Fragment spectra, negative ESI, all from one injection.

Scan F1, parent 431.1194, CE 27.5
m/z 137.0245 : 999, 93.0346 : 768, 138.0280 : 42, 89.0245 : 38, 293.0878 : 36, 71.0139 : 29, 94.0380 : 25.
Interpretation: Main product ions: 137.0245 C7H5O3-, 93.0346 C6H5O-, 89.0245 C3H5O3-. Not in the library, but it fragments like Bungeiside C (CC(=O)c1ccc(OC2OC(COC3OCC(O)C(O)C3O)C(O)C(O)C2O)cc1) offset by +1.9793 = +O -CH2. Likely C18H24O12, observed as [M-H]-. The scaffold is a hypothesis. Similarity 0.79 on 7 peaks.

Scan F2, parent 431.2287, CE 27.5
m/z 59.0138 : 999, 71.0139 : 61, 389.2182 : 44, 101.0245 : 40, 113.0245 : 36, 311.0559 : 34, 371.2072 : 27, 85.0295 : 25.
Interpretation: Level 3: related to the [M+HCOO]- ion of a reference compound, CC(=O)C=CC1C(C)CC(OC2OC(CO)C(O)C(O)C2O)CC1(C)C, with +CH2 (+14.0157 Da). Likely C20H34O7, observed as [M+HCOO]-. Reads as one more CH2 (methylated form or homolog). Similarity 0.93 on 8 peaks.

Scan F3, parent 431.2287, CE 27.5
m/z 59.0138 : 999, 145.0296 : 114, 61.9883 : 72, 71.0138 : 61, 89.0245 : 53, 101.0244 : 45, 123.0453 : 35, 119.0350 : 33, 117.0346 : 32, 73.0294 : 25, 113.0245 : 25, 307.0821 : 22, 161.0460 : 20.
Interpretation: Fragments: 145.0296 C9H5O2-, 101.0244 C4H5O3-, 89.0245 C3H5O3-, 73.0294 C3H5O2-, 71.0138 C3H3O2-, 59.0138 C2H3O2-. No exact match. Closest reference: 3,5,5-Trimethyl-4-[3-(beta-D-glucopyranosyloxy)butyl]-2-cyclohexene-1-one, CC1=CC(=O)CC(C)(C)C1CCC(C)OC1OC(CO)C(O)C(O)C1O ([M+HCOO]- 417.2130), shifted by +14.0157 (+CH2). Formula C20H34O7, [M+HCOO]-. Suggests one more CH2 (methylated form or homolog). The scaffold is a hypothesis. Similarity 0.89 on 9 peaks.

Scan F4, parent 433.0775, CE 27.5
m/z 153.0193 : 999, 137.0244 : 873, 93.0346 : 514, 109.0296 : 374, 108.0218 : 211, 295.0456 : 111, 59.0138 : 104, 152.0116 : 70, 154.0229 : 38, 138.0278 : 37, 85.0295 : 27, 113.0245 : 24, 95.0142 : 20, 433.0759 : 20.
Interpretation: Fragments: 153.0193 C7H5O4-, 137.0244 C7H5O3-, 109.0296 C6H5O2-, 93.0346 C6H5O-. Likely formula C20H18O11 ([M-H]-, ion C20H17O11-). Confidence 0.99.

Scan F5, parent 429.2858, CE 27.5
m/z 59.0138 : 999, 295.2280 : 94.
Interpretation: Composition C23H41O7-; not identified further. Confidence 0.96.

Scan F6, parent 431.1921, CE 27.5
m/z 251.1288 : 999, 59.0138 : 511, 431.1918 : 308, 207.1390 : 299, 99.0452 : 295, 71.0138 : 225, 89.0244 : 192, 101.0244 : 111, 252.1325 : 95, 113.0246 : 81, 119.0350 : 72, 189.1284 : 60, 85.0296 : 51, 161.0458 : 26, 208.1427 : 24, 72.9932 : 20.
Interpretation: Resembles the [M-H]- spectrum of 12:4+3O fatty acyl hexoside (O=C(O)CC1CCC(=O)C1CC=CCCOC1OC(CO)C(O)C(O)C1O, m/z 387.1661); the precursor differs by +C2H4O. Formula C20H32O10, [M-H]-. The scaffold is a hypothesis. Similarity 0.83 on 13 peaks.

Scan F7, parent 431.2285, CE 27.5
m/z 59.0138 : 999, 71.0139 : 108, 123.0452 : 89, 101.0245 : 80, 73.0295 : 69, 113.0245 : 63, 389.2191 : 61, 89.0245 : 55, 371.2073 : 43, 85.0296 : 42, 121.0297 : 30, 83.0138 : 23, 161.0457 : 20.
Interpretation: Composition C21H35O9-; not identified further. Confidence 1.00.

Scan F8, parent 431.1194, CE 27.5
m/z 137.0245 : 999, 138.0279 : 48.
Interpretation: Likely formula C18H24O12 ([M-H]-, ion C18H23O12-). Confidence 0.99.

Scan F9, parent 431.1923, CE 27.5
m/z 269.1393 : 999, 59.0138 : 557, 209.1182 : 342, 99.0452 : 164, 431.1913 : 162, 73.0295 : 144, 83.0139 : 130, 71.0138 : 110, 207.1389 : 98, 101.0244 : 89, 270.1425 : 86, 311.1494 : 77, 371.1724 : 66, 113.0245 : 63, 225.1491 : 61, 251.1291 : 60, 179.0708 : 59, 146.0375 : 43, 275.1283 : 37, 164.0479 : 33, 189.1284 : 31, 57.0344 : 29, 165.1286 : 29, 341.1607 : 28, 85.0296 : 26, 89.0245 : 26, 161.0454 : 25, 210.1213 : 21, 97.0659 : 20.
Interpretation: Likely formula C20H32O10 ([M-H]-, ion C20H31O10-). Confidence 0.98.

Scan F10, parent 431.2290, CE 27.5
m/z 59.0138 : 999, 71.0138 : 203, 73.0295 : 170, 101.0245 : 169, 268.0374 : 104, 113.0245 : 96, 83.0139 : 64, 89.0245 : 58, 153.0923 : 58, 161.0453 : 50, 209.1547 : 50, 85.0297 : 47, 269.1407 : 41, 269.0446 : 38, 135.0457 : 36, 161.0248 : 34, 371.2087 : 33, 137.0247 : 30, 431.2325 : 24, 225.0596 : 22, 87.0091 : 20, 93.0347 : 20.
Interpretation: Level 3: related to the [M-H]- ion of Geranyl 6-O-alpha-L-arabinofuranosyl-beta-D-glucopyranoside, CC(C)=CCCC(C)=CCOC1OC(COC2OC(CO)C(O)C2O)C(O)C(O)C1O, with -O (-15.9949 Da). Likely C21H36O9, observed as [M-H]-. The formula is firmer than the structure. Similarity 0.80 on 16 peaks.

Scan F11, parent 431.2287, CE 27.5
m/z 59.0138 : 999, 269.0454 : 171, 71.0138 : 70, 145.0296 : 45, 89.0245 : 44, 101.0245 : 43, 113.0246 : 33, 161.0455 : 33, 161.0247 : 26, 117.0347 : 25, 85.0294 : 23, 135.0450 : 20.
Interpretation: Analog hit: 3,5,5-Trimethyl-4-[3-(beta-D-glucopyranosyloxy)butyl]-2-cyclohexene-1-one | CC1=CC(=O)CC(C)(C)C1CCC(C)OC1OC(CO)C(O)C(O)C1O | [M+HCOO]- | delta +14.0157 | +CH2. Likely C20H34O7, observed as [M+HCOO]-. Suggests one more CH2 (methylated form or homolog). The formula is firmer than the structure. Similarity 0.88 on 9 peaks.

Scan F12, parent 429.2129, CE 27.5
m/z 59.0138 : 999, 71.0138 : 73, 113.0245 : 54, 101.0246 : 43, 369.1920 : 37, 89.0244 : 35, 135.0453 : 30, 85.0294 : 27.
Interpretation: Main product ions: 113.0245 C5H5O3-, 71.0138 C3H3O2-, 59.0138 C2H3O2-. Likely formula C21H34O9 ([M-H]-, ion C21H33O9-). Confidence 0.73.

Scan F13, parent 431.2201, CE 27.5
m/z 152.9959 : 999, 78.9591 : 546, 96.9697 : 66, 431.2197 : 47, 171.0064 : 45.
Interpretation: Lipid LPA 18:3 (C21H37O7P, [M-H]-); chains and positions are not fixed. Confidence 0.97.

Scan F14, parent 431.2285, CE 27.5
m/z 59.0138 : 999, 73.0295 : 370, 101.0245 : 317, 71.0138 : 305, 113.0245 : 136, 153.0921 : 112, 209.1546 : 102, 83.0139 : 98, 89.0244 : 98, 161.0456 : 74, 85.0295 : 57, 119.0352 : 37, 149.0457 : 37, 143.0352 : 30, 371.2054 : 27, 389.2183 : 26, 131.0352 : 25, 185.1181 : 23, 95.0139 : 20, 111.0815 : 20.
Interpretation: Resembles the [M+CH3COO]- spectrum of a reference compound (CC(O)C=CC1C(C)C(OC2OC(CO)C(O)C(O)C2O)C(O)CC1(C)C, m/z 449.2392); the precursor differs by -H2O. Ion formula C21H35O9-. The scaffold is a hypothesis. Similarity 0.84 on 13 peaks.

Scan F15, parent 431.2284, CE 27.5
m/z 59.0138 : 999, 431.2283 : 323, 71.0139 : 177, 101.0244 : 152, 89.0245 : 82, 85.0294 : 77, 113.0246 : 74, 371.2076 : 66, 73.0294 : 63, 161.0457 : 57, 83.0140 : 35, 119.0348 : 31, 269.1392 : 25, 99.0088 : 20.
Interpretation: Peaks explained: 101.0244 C4H5O3-, 89.0245 C3H5O3-, 71.0139 C3H3O2-, 59.0138 C2H3O2-. Composition C21H35O9-; not identified further. Confidence 1.00.

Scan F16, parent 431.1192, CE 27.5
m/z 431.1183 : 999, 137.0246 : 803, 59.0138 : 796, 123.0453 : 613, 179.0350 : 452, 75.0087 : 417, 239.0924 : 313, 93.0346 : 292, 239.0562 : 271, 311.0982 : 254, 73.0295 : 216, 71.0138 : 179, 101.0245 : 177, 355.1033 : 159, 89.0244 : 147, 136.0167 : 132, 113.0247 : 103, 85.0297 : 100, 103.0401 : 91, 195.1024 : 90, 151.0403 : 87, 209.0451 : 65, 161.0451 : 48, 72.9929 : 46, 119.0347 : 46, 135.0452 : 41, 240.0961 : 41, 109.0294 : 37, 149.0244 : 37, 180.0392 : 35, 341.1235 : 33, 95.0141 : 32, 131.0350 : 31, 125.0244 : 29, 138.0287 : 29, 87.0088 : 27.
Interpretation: Likely formula C18H24O12 ([M-H]-, ion C18H23O12-). Confidence 0.98.

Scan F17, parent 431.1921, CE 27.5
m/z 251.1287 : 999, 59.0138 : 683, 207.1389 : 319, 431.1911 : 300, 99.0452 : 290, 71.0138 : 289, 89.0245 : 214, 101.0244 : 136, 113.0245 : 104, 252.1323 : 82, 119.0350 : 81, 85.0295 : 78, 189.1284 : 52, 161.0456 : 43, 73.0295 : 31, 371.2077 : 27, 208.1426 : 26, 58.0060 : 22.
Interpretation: Fragment formulas: 251.1287 C14H19O4-, 207.1389 C13H19O2-, 99.0452 C5H7O2-, 59.0138 C2H3O2-. Likely formula C20H32O10 ([M-H]-, ion C20H31O10-). Confidence 0.99.

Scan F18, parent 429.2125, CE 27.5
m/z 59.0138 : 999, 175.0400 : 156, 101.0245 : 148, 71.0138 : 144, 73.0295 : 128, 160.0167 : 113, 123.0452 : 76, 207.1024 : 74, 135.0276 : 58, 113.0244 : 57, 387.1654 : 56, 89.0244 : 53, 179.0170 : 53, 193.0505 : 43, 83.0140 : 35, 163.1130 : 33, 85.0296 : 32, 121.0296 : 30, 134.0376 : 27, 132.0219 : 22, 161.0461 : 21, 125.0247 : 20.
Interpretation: Composition C21H33O9-; not identified further. Confidence 1.00.

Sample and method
Species named by the depositors: Perilla frutescens
MS platform: Q Exactive
Project: Reference metabolome of Perilla frutescens, several tissues, redundant spectra removed
